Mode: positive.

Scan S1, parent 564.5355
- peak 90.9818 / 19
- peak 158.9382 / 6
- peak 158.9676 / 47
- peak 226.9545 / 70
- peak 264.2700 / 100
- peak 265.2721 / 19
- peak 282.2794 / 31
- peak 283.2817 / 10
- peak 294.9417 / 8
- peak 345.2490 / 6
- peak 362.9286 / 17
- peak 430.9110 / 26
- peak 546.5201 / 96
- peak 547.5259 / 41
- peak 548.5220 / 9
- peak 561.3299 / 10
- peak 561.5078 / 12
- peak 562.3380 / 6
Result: Fragments are those of a ceramide. Mass fits Cer 18:1;O2/18:1, C36H69NO3, as [M+H]+. Retention time: 9.9 min.
Peaks:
264.2700 C18H34N+
282.2794 C18H36NO+

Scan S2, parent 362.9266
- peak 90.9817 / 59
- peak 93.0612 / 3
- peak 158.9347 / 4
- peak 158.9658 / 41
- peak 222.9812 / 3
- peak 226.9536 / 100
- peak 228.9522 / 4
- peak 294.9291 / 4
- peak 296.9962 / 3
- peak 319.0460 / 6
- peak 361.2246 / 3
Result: No annotation. Retention time: 9.8 min.

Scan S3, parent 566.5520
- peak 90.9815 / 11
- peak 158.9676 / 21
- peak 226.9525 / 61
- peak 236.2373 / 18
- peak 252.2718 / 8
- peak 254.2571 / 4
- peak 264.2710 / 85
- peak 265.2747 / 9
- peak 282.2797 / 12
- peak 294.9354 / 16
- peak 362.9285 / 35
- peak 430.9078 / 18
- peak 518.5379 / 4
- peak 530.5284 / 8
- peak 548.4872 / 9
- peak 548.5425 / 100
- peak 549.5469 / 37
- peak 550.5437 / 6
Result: ceramide; Cer 18:1;O2/18:0; C36H71NO3; [M+H]+. Retention time: 10.4 min.
Peaks:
236.2373 C16H30N+
282.2797 C18H36NO+
530.5284 C36H68NO+ (loss of 2 H2O)
548.5425 C36H70NO2+ (loss of H2O)

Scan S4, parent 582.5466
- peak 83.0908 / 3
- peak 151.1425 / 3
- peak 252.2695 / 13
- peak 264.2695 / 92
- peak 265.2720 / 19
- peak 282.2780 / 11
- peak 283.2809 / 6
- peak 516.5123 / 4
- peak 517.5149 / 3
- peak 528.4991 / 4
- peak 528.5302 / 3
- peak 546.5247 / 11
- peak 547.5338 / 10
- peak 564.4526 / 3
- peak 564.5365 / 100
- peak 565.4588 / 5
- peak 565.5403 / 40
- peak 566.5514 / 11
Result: C36H72NO4+; most likely C36H71NO4 as [M+H]+. No structure assigned. Likely class: Sphingolipids. (p = 0.98). Retention time: 8.7 min.
Peaks:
252.2695 C17H34N+
264.2695 C18H34N+
282.2780 C18H36NO+
516.5123 C35H66NO+ (loss of CH6O3)
528.4991 C32H66NO4+ (loss of C4H6)
546.5247 C36H68NO2+ (loss of 2 H2O)
564.5365 C36H70NO3+ (loss of H2O)

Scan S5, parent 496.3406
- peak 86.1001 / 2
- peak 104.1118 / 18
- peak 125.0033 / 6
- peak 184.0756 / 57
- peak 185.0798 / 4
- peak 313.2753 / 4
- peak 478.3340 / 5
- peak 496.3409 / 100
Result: Lipid LPC 16:0 (C24H51NO7P, [M]+), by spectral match. Retention time: 6.1 min.
Peaks:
184.0756 C12H10NO+
313.2753 C19H37O3+
496.3409 C24H51NO7P+ (precursor)

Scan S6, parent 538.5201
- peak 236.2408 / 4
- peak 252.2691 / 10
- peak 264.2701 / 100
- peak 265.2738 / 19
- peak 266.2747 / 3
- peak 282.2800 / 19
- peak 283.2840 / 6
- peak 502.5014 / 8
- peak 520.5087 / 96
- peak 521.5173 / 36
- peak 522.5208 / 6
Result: [M+H]+ of Cer 18:1;O2/16:0, C34H67NO3 (rule-based lipid annotation). Retention time: 9.7 min.
Peaks:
252.2691 C17H34N+
264.2701 C18H34N+
282.2800 C18H36NO+
502.5014 C34H64NO+ (loss of 2 H2O)
520.5087 C34H66NO2+ (loss of H2O)

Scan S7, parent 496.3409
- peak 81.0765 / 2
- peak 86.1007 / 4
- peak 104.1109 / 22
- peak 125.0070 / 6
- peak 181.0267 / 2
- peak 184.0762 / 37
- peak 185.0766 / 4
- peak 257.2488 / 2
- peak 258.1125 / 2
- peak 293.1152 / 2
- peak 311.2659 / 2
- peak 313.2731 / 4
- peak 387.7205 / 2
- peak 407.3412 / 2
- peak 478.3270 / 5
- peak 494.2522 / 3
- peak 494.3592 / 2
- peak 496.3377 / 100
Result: Ion formula C24H51NO7P+; adduct and structure open. (p = 1.00). Retention time: 6.1 min.
Peaks:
181.0267 C5H10O5P+
184.0762 C12H10NO+
257.2488 C16H33O2+
313.2731 C19H37O3+
478.3270 C24H49NO6P+ (loss of H2O)
496.3377 C24H51NO7P+ (precursor)

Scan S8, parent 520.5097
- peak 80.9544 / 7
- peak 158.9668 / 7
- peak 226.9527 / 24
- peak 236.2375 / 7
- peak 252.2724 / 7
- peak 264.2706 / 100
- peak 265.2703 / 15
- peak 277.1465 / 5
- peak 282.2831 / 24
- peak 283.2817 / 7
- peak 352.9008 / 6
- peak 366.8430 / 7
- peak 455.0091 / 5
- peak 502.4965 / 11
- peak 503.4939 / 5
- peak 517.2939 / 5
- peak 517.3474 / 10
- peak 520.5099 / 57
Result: Ion formula C34H66NO2+; adduct and structure open. (p = 1.00). Retention time: 9.7 min.
Peaks:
236.2375 C16H30N+
264.2706 C18H34N+
502.4965 C34H64NO+ (loss of H2O)
520.5099 C34H66NO2+ (precursor)

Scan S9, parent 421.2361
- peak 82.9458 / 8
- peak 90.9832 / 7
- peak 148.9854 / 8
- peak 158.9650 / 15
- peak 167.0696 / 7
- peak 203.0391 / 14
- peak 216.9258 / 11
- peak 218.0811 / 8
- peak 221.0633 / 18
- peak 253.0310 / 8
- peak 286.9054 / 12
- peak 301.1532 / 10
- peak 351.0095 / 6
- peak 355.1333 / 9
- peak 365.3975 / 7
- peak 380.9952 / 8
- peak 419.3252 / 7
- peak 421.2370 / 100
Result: No annotation. Retention time: 10.4 min.

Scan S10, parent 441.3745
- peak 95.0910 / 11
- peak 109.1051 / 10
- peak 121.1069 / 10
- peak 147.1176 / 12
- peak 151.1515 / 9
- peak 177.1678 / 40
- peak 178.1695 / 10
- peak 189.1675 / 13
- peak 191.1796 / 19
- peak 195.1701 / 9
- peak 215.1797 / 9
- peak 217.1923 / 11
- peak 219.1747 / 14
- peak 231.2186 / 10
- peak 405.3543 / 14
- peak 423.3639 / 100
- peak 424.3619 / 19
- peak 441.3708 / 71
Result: Ion formula C30H49O2+; adduct and structure open. (p = 0.98). Retention time: 7.8 min.
Possible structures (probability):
soyasapogenol B, CC1(C)CC(O)C2(C)CCC3(C)C(=CCC4C5(C)CCC(O)C(C)(CO)C5CCC43C)C2C1 as [M+H-H2O]+, p=0.11
CC1=CCC2(CO)C(O)CC3(C)C(CCC4C5(C)CCC(O)C(C)(C)C5CCC43C)C2C1C as [M+H-H2O]+, p=0.07
Soyaspongenol C, CC1(C)C=CC2(C)CCC3(C)C(=CCC4C5(C)CCC(O)C(C)(CO)C5CCC43C)C2C1 as [M+H]+, p=0.06
none of these, p=0.76
Peaks:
147.1176 C11H15+
191.1796 C14H23+
215.1797 C16H23+
219.1747 C15H23O+
405.3543 C30H45+ (loss of 2 H2O)
423.3639 C30H47O+ (loss of H2O)
441.3708 C30H49O2+ (precursor)

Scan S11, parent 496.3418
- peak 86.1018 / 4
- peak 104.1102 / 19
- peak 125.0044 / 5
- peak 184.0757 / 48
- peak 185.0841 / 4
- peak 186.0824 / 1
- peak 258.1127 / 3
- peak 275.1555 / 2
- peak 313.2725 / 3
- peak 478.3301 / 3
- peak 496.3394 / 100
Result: Ion formula C24H51NO7P+; adduct and structure open. (p = 0.99). Retention time: 6.1 min.
Peaks:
184.0757 C12H10NO+
313.2725 C19H37O3+
478.3301 C24H49NO6P+ (loss of H2O)
496.3394 C24H51NO7P+ (precursor)

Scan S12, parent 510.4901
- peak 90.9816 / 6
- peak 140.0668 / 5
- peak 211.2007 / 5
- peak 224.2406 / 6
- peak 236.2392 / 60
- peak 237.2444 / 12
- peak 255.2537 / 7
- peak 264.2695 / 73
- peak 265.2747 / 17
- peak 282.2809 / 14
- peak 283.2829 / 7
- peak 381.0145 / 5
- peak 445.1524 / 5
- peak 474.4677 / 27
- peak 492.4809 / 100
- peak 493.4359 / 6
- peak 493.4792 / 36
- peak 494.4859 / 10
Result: Fragments are those of a ceramide. Mass fits Cer 32:1;O2, C32H63NO3, as [M+H]+. Retention time: 9.2 min.
Peaks:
236.2392 C16H30N+
264.2695 C18H34N+
282.2809 C18H36NO+
474.4677 C32H60NO+ (loss of 2 H2O)
492.4809 C32H62NO2+ (loss of H2O)

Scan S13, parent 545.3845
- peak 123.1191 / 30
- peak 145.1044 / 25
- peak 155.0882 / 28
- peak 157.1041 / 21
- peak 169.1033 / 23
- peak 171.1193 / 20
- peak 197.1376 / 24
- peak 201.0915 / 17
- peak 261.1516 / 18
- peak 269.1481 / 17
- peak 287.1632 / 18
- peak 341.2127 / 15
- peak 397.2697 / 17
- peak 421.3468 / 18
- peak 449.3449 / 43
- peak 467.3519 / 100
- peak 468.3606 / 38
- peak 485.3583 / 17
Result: Ion formula C33H53O6+; adduct and structure open. (p = 0.93). Retention time: 6.2 min.
Peaks:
201.0915 C13H13O2+
287.1632 C18H23O3+
341.2127 C22H29O3+
421.3468 C30H45O+
449.3449 C31H45O2+ (loss of C2H8O4)
467.3519 C31H47O3+ (loss of C2H6O3)

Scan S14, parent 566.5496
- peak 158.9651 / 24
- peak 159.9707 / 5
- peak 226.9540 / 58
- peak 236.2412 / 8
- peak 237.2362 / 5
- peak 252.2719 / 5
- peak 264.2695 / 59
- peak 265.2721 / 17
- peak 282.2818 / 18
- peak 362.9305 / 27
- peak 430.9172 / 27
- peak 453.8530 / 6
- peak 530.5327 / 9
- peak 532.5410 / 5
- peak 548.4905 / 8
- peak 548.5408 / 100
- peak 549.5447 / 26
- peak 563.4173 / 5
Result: Fragments are those of a ceramide. Mass fits Cer 18:1;O2/18:0, C36H71NO3, as [M+H]+. Retention time: 10.4 min.
Peaks:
264.2695 C18H34N+
530.5327 C36H68NO+ (loss of 2 H2O)
548.5408 C36H70NO2+ (loss of H2O)

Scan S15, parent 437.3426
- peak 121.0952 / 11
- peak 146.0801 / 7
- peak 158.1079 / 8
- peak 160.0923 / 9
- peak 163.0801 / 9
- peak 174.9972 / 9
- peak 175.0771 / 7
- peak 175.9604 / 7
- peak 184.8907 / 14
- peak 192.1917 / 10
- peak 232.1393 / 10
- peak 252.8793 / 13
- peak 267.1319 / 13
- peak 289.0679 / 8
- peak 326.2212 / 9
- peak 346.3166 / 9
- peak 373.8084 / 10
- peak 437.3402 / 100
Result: Unknown. Retention time: 8.2 min.

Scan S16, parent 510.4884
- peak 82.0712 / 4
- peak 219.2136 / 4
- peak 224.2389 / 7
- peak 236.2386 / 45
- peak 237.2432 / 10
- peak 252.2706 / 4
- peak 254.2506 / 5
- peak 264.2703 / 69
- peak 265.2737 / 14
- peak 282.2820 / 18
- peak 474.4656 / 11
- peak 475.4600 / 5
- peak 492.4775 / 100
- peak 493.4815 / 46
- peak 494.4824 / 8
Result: Level 3: Cer 32:1;O2 | C32H63NO3 | [M+H]+. Retention time: 9.2 min.
Peaks:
224.2389 C15H30N+
236.2386 C16H30N+
264.2703 C18H34N+
474.4656 C32H60NO+ (loss of 2 H2O)
492.4775 C32H62NO2+ (loss of H2O)

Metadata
Sample origin: Homo sapiens
MS platform: impact
Preparation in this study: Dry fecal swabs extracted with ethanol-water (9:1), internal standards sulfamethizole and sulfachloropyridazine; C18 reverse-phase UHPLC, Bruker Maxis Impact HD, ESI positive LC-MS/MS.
Sample metadata: time: day 0; material: feces; method: C18 reverse phase, ESI positive, Maxis Impact HD; clinical group: healthy; extract: ethanol-water (9:1)
Study: Malawi Legume Study
